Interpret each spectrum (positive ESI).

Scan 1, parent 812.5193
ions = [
    (91.0540,34,"C7H7+"),
    (93.0696,22,"C7H9+"),
    (95.0853,24,"C7H11+"),
    (105.0698,27,"C8H9+"),
    (107.0854,16,"C8H11+"),
    (109.1011,12,"C8H13+"),
    (117.0699,19,"C9H9+"),
    (119.0856,37,"C9H11+"),
    (121.1012,16,"C9H13+"),
    (131.0855,25,"C10H11+"),
    (133.1013,28,"C10H13+"),
    (143.0857,9,"C11H11+"),
    (145.1013,18,"C11H13+"),
    (147.1170,15,"C11H15+"),
    (157.1013,12,"C12H13+"),
    (159.1169,11,"C12H15+"),
    (161.1325,11,"C12H17+"),
    (171.1170,12,"C13H15+"),
    (184.0733,100,"C5H15NO4P+"),
    (203.1796,33,"C15H23+"),
    (269.2269,9,"C20H29+"),
    (330.2794,14,"C22H36NO+"),
    (341.3051,46,"C21H41O3+"),
    (361.2740,10,"C23H37O3+"),
    (385.2739,65,"C25H37O3+"),
    (627.5346,57,"C41H71O4+ (loss of C6H4NO4P)"),
    (671.5038,99,"C45H67O4+ (loss of C2H8NO4P)"),
    (714.4613,23)
]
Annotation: Composition C47H75NO8P+; not identified further. Likely class: Glycerophospholipids. Observed at 49.7 min.

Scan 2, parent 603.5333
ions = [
    (91.0541,3,"C7H7+"),
    (93.0696,7,"C7H9+"),
    (95.0853,40,"C7H11+"),
    (97.1009,13,"C7H13+"),
    (105.0696,2,"C8H9+"),
    (107.0853,7,"C8H11+"),
    (109.1010,29,"C8H13+"),
    (111.1168,7,"C8H15+"),
    (119.0854,4,"C9H11+"),
    (121.1011,9,"C9H13+"),
    (123.1167,20,"C9H15+"),
    (133.1014,6,"C10H13+"),
    (135.1168,8,"C10H15+"),
    (137.1325,10,"C10H17+"),
    (147.1168,5,"C11H15+"),
    (149.1325,5,"C11H17+"),
    (151.1480,4,"C11H19+"),
    (153.1273,2,"C10H17O+"),
    (161.1325,6,"C12H17+"),
    (163.1482,5,"C12H19+"),
    (165.1636,2,"C12H21+"),
    (175.1483,6,"C13H19+"),
    (177.1641,2,"C13H21+"),
    (245.2261,4,"C18H29+"),
    (263.2369,15,"C18H31O+"),
    (265.2520,2,"C18H33O+"),
    (267.2685,6,"C18H35O+"),
    (603.5347,100,"C39H71O4+ precursor")
]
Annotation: C39H71O4+; most likely C39H72O5 as [M+H-H2O]+. No structure assigned. Likely class: Glycerolipids. Observed at 49.0 min.

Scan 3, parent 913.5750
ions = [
    (95.0854,5,"C7H11+"),
    (109.1011,3),
    (143.0864,3),
    (145.1014,6,"C11H13+"),
    (157.1017,5,"C12H13+"),
    (159.1165,3),
    (171.1171,3),
    (184.0733,20,"C9H12O4+•"),
    (185.1329,5,"C14H17+"),
    (187.1481,5,"C14H19+"),
    (199.1482,7,"C15H19+"),
    (201.1641,6,"C15H21+"),
    (213.1642,4,"C16H21+"),
    (215.1801,6,"C16H23+"),
    (227.1802,4),
    (285.2604,4),
    (295.2418,19,"C22H31+"),
    (313.2530,46,"C22H33O+"),
    (317.0643,5),
    (329.2474,8,"C22H33O2+"),
    (335.0731,3),
    (341.3053,50,"C21H41O3+"),
    (351.2704,4),
    (369.2791,100,"C25H37O2+"),
    (385.2767,3),
    (387.2898,12,"C25H39O3+"),
    (653.5500,71),
    (671.5643,3)
]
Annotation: C49H86O13P+; most likely C49H85O13P as [M+H]+. No structure assigned. Likely class: Glycerophospholipids. Observed at 49.5 min.

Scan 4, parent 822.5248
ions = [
    (91.0539,4,"C7H7+"),
    (93.0695,4,"C7H9+"),
    (95.0854,5,"C7H11+"),
    (109.1010,3),
    (117.0702,2),
    (119.0860,3),
    (120.9662,12),
    (124.0364,2),
    (124.9996,6,"C2H6O4P+"),
    (131.0854,3),
    (133.1021,3),
    (145.1019,3),
    (161.1330,2),
    (184.0733,100,"C5H15NO4P+"),
    (195.0026,3),
    (222.0139,27),
    (327.2899,6,"C20H39O3+"),
    (637.5191,3),
    (639.4969,21)
]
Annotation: C45H77NO10P+; most likely C45H76NO10P as [M+H]+. No structure assigned. Likely class: Glycerophospholipids. Observed at 47.1 min.

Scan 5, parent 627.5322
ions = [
    (91.0539,35,"C7H7+"),
    (93.0695,58,"C7H9+"),
    (95.0852,100,"C7H11+"),
    (97.0642,9,"C6H9O+"),
    (97.1009,20,"C7H13+"),
    (105.0696,33,"C8H9+"),
    (107.0852,38,"C8H11+"),
    (109.1010,55,"C8H13+"),
    (111.1164,10,"C8H15+"),
    (117.0697,10,"C9H9+"),
    (119.0854,35,"C9H11+"),
    (121.1010,58,"C9H13+"),
    (123.1166,30,"C9H15+"),
    (131.0854,18,"C10H11+"),
    (133.1012,28,"C10H13+"),
    (135.1172,36,"C10H15+"),
    (145.1014,14,"C11H13+"),
    (147.1166,17,"C11H15+"),
    (149.1326,18,"C11H17+"),
    (151.1478,6,"C11H19+"),
    (159.1166,9,"C12H15+"),
    (161.1323,11,"C12H17+"),
    (163.1476,8,"C12H19+"),
    (173.1323,8,"C13H17+"),
    (203.1799,7,"C15H23+"),
    (339.2886,13,"C21H39O3+"),
    (341.3018,8),
    (627.5323,6,"C41H71O4+ precursor")
]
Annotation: C41H71O4+; most likely C41H72O5 as [M+H-H2O]+. No structure assigned. Likely class: Glycerolipids. Observed at 47.3 min.

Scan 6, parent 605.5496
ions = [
    (93.0696,4,"C7H9+"),
    (95.0853,33,"C7H11+"),
    (96.0887,2),
    (97.1010,19,"C7H13+"),
    (107.0854,4,"C8H11+"),
    (109.1010,25,"C8H13+"),
    (111.1168,12,"C8H15+"),
    (121.1012,16,"C9H13+"),
    (122.1045,1),
    (123.1168,12,"C9H15+"),
    (125.1324,2,"C9H17+"),
    (135.1169,18,"C10H15+"),
    (136.1203,2),
    (137.1325,6,"C10H17+"),
    (149.1326,8,"C11H17+"),
    (151.1482,5,"C11H19+"),
    (153.1276,3,"C10H17O+"),
    (163.1484,3,"C12H19+"),
    (165.1638,3,"C12H21+"),
    (177.1635,1),
    (179.1795,2,"C13H23+"),
    (247.2423,9,"C18H31+"),
    (248.2463,2),
    (249.2578,2,"C18H33+"),
    (265.2526,20,"C18H33O+"),
    (266.2559,4),
    (267.2687,6,"C18H35O+"),
    (605.5500,100,"C39H73O4+ precursor")
]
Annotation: C39H73O4+; most likely C39H74O5 as [M+H-H2O]+. No structure assigned. Likely class: Glycerolipids. Observed at 48.6 min.

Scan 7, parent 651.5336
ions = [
    (91.0540,39,"C7H7+"),
    (93.0696,30,"C7H9+"),
    (95.0853,50,"C7H11+"),
    (97.1010,17,"C7H13+"),
    (105.0698,30,"C8H9+"),
    (107.0854,15,"C8H11+"),
    (109.1011,35,"C8H13+"),
    (111.1169,7,"C8H15+"),
    (117.0699,28,"C9H9+"),
    (119.0855,31,"C9H11+"),
    (121.1012,14,"C9H13+"),
    (123.1169,17,"C9H15+"),
    (129.0699,14,"C10H9+"),
    (131.0856,39,"C10H11+"),
    (133.1013,21,"C10H13+"),
    (135.1170,7,"C10H15+"),
    (143.0857,12,"C11H11+"),
    (145.1013,27,"C11H13+"),
    (147.1170,9,"C11H15+"),
    (157.1014,10,"C12H13+"),
    (159.1169,15,"C12H15+"),
    (161.1324,9,"C12H17+"),
    (171.1170,9,"C13H15+"),
    (173.1322,8,"C13H17+"),
    (201.1642,11,"C15H21+"),
    (267.2684,8,"C18H35O+"),
    (341.3048,17,"C21H41O3+"),
    (651.5348,100,"C43H71O4+ precursor")
]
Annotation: Composition C43H71O4+; not identified further. Likely class: Glycerolipids. Observed at 48.0 min.

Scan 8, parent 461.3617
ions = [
    (95.0850,4),
    (97.1011,5,"C7H13+"),
    (109.1012,5,"C8H13+"),
    (111.1167,4),
    (131.0851,6,"C10H11+"),
    (135.0802,5,"C9H11O+"),
    (137.0961,11,"C9H13O+"),
    (149.0232,100,"C8H5O3+"),
    (149.0962,8,"C10H13O+"),
    (151.0753,5,"C9H11O2+"),
    (163.0753,7,"C10H11O2+"),
    (165.0912,15,"C10H13O2+"),
    (167.0338,7,"C8H7O4+"),
    (177.0909,64,"C11H13O2+"),
    (179.1069,5,"C11H15O2+"),
    (191.1075,5,"C12H15O2+"),
    (191.1429,11,"C13H19O+"),
    (193.1230,5,"C12H17O2+"),
    (215.1438,5,"C15H19O+"),
    (221.1541,5,"C14H21O2+"),
    (233.1542,7,"C15H21O2+"),
    (303.2309,5,"C20H31O2+ (loss of C9H18O2)"),
    (373.3154,4),
    (383.3662,8,"C28H47+ (loss of CH2O4)"),
    (387.3613,8,"C27H47O+ (loss of C2H2O3)"),
    (401.3779,16),
    (411.3611,6),
    (429.3721,42)
]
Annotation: Ion formula probably C29H49O4+. Observed at 47.1 min.

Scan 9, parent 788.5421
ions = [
    (95.0853,6,"C7H11+"),
    (97.1010,3),
    (109.1009,4,"C8H13+"),
    (111.1167,3),
    (121.1011,6,"C9H13+"),
    (123.1167,2),
    (124.9997,3),
    (135.1168,6,"C10H15+"),
    (149.1324,3),
    (184.0731,100),
    (185.0768,3),
    (247.2421,4),
    (265.2524,14,"C18H33O+"),
    (339.2892,9,"C21H39O3+"),
    (352.2843,6,"C21H38NO3+"),
    (603.5341,73,"C39H71O4+ (loss of C3H8NO6P)")
]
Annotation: Fragments are those of a phosphatidylserine. Mass fits PS 36:2, C42H78NO10P, as [M+H]+. Observed at 49.4 min.

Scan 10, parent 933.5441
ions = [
    (203.0527,3),
    (265.0093,4),
    (283.0189,100,"C6H13NaO9P+"),
    (341.3048,2),
    (443.2526,3),
    (651.5342,18),
    (673.5157,22),
    (691.5272,3)
]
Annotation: [M+Na]+ of PI 40:6, C49H83O13P. Observed at 48.2 min.

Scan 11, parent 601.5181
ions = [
    (91.0539,7,"C7H7+"),
    (93.0696,25,"C7H9+"),
    (95.0853,43,"C7H11+"),
    (97.1010,12,"C7H13+"),
    (105.0698,5,"C8H9+"),
    (107.0854,19,"C8H11+"),
    (109.1010,26,"C8H13+"),
    (111.1167,6,"C8H15+"),
    (119.0854,5,"C9H11+"),
    (121.1011,24,"C9H13+"),
    (123.1167,16,"C9H15+"),
    (133.1012,7,"C10H13+"),
    (135.1168,16,"C10H15+"),
    (137.1325,8,"C10H17+"),
    (145.1010,4,"C11H13+"),
    (147.1168,5,"C11H15+"),
    (149.1323,8,"C11H17+"),
    (161.1325,5,"C12H17+"),
    (163.1481,18,"C12H19+"),
    (175.1479,4,"C13H19+"),
    (239.2370,6,"C16H31O+"),
    (263.2372,5,"C18H31O+"),
    (265.2523,7,"C18H33O+"),
    (289.2526,5,"C20H33O+"),
    (341.3049,17,"C21H41O3+"),
    (467.3493,8),
    (499.3748,9),
    (601.5184,100,"C39H69O4+ precursor")
]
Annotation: C39H69O4+; most likely C39H70O5 as [M+H-H2O]+. No structure assigned. Likely class: Glycerolipids. Observed at 47.1 min.

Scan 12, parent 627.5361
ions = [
    (91.0539,52,"C7H7+"),
    (93.0695,68,"C7H9+"),
    (95.0852,100,"C7H11+"),
    (97.0645,13,"C6H9O+"),
    (97.1008,34,"C7H13+"),
    (105.0695,35,"C8H9+"),
    (107.0853,43,"C8H11+"),
    (109.1008,55,"C8H13+"),
    (111.1168,14,"C8H15+"),
    (117.0694,16,"C9H9+"),
    (119.0854,40,"C9H11+"),
    (121.1010,63,"C9H13+"),
    (123.1165,22,"C9H15+"),
    (129.0694,8,"C10H9+"),
    (131.0852,26,"C10H11+"),
    (133.1011,31,"C10H13+"),
    (135.1167,34,"C10H15+"),
    (137.1319,8,"C10H17+"),
    (145.1013,17,"C11H13+"),
    (147.1164,15,"C11H15+"),
    (149.1326,16,"C11H17+"),
    (159.1178,10),
    (161.1325,10,"C12H17+"),
    (163.1476,11,"C12H19+"),
    (175.1479,10,"C13H19+"),
    (203.1802,7,"C15H23+"),
    (339.2887,20,"C21H39O3+"),
    (341.3044,32,"C21H41O3+")
]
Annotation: C41H71O4+; most likely C41H72O5 as [M+H-H2O]+. No structure assigned. Likely class: Glycerolipids. Observed at 48.4 min.

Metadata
Organism: Papio anubis
Acquired on: LTQ Orbitrap Velos (Thermo Scientific)
Material: fetal cardiac tissue
Project: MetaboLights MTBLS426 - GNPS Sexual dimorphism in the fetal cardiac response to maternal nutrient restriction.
Keywords: Papio anubis
